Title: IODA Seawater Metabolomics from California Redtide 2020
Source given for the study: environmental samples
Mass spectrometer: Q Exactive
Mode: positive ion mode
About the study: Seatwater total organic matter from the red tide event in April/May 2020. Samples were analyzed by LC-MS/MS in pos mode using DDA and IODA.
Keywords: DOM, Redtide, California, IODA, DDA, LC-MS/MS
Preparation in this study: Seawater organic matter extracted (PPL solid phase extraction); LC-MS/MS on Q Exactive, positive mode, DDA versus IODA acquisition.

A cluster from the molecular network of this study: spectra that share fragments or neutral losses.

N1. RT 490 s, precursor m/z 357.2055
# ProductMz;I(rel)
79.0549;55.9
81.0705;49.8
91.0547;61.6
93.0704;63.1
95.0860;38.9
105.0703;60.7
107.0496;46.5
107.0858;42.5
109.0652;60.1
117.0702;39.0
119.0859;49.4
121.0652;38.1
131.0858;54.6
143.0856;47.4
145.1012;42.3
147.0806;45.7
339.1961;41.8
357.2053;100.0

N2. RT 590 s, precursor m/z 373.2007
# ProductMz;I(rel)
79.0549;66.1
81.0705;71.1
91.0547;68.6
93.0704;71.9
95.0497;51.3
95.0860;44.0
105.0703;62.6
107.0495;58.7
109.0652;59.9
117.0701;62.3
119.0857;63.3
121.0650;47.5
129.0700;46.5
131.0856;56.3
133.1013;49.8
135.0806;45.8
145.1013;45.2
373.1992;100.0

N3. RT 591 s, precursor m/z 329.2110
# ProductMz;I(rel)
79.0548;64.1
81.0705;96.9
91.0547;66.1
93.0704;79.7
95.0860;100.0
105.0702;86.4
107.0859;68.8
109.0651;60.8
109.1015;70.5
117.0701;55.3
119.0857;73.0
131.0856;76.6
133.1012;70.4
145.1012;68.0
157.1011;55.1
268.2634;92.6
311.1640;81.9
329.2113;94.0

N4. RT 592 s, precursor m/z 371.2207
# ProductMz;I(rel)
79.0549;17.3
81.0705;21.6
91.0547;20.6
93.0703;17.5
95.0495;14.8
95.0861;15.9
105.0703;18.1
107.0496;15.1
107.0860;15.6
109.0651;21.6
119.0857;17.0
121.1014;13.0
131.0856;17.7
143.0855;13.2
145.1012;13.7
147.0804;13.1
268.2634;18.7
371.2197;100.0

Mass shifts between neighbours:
N4 = N1 +CH2 (14.0152)
N2 = N4 +O -CH2 (1.9800)
N4 = N3 +C2H2O (42.0097)

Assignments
N4: Fragments: 109.0651 C7H9O+, 105.0703 C8H9+, 91.0547 C7H7+, 81.0705 C6H9+. [M+H]+ of C23H30O4. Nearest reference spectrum Nestoron, C=C1CC2C3CCC4=CC(=O)CCC4C3CCC2(C)C1(OC(C)=O)C(C)=O; the fit is partial, so an isomer is as likely.
N1: The ion is C22H29O4+.
N2: Peaks explained: 93.0704 C7H9+, 91.0547 C7H7+, 81.0705 C6H9+, 79.0549 C6H7+. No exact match. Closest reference: Canrenoic acid, CC12CCC(=O)C=C1C=CC1C2CCC2(C)C1CCC2(O)CCC(=O)O ([M+H]+ 359.2217), shifted by +13.9793 (+O -H2). Likely C22H28O5, observed as [M+H]+. Reads as CH2 oxidized to a carbonyl. Treat the relationship as a lead only.
N3: The ion is C21H29O3+.
